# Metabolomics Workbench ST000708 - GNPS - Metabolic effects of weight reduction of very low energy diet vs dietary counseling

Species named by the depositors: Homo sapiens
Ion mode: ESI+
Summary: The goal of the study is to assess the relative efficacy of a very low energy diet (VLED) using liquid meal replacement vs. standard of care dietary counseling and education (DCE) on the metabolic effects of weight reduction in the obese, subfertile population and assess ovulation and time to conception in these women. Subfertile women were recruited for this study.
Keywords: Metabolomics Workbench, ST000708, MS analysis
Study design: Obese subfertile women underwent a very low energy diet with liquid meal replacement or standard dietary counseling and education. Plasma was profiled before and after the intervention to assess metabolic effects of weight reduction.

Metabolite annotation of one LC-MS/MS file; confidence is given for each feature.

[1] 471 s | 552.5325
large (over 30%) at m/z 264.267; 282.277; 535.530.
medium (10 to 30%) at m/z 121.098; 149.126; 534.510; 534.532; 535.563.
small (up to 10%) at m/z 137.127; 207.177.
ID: Level 3: Cer 18:1;O2/17:0 | C35H69NO3 | [M+H]+.
Annotated peaks: 282.277: C18H36NO+; 264.267: C18H34N+

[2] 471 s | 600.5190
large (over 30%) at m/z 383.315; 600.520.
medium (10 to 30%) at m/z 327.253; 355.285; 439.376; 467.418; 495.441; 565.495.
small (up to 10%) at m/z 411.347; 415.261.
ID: [M+NH4]+ of TG 32:0, C35H66O6 (rule-based lipid annotation).
Annotated peaks: 600.520: C35H70NO6+ precursor; 495.441: C31H59O4+; 439.376: C27H51O4+; 411.347: C25H47O4+; 383.315: C23H43O4+; 355.285: C21H39O4+; 327.253: C19H35O4+

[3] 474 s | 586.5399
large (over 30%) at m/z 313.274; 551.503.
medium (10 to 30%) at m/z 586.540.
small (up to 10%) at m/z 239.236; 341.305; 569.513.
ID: [M+NH4]+ of DG 16:0_16:0, C35H68O5 (rule-based lipid annotation).
Annotated peaks: 586.540: C35H72NO5+ precursor; 569.513: C35H69O5+ loss of NH3; 551.503: C35H67O4+ loss of H2O + NH3; 313.274: C19H37O3+

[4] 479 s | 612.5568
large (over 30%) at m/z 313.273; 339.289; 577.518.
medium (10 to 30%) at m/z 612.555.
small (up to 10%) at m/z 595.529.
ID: Fragments are those of a diacylglycerol. Mass fits DG 16:0_18:1, C37H70O5, as [M+NH4]+.
Annotated peaks: 612.555: C37H74NO5+ precursor; 595.529: C37H71O5+ loss of NH3; 577.518: C37H69O4+ loss of H2O + NH3; 339.289: C21H39O3+; 313.273: C19H37O3+

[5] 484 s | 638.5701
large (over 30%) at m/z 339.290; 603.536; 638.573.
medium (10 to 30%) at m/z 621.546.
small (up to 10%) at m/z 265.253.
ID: Lipid: DG 18:1_18:1 (C39H72O5, [M+NH4]+).
Annotated peaks: 638.573: C39H76NO5+ precursor; 621.546: C39H73O5+ loss of NH3; 603.536: C39H71O4+ loss of H2O + NH3; 339.290: C21H39O3+

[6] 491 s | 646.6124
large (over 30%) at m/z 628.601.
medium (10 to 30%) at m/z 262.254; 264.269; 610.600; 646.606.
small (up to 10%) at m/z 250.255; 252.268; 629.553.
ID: Ion C42H80NO3+, likely [M+H]+ of C42H79NO3; structure open. Class: Sphingolipids.
Annotated peaks: 646.606: C42H80NO3+ precursor; 628.601: C42H78NO2+ loss of H2O; 264.269: C18H34N+; 262.254: C18H32N+

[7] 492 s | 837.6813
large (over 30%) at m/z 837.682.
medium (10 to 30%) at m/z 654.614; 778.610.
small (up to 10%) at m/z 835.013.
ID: Lipid SM 42:1;O2 (C47H95N2O6P, [M+Na]+); chains and positions are not fixed.
Annotated peaks: 837.682: C47H95N2NaO6P+ precursor; 778.610: C44H86NNaO6P+ loss of C3H9N

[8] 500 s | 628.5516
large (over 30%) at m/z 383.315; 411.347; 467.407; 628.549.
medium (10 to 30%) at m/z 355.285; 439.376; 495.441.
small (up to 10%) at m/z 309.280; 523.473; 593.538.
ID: [M+NH4]+ of TG 34:0, C37H70O6 (rule-based lipid annotation).
Annotated peaks: 628.549: C37H74NO6+ precursor; 495.441: C31H59O4+; 467.407: C29H55O4+; 439.376: C27H51O4+; 411.347: C25H47O4+; 383.315: C23H43O4+; 355.285: C21H39O4+
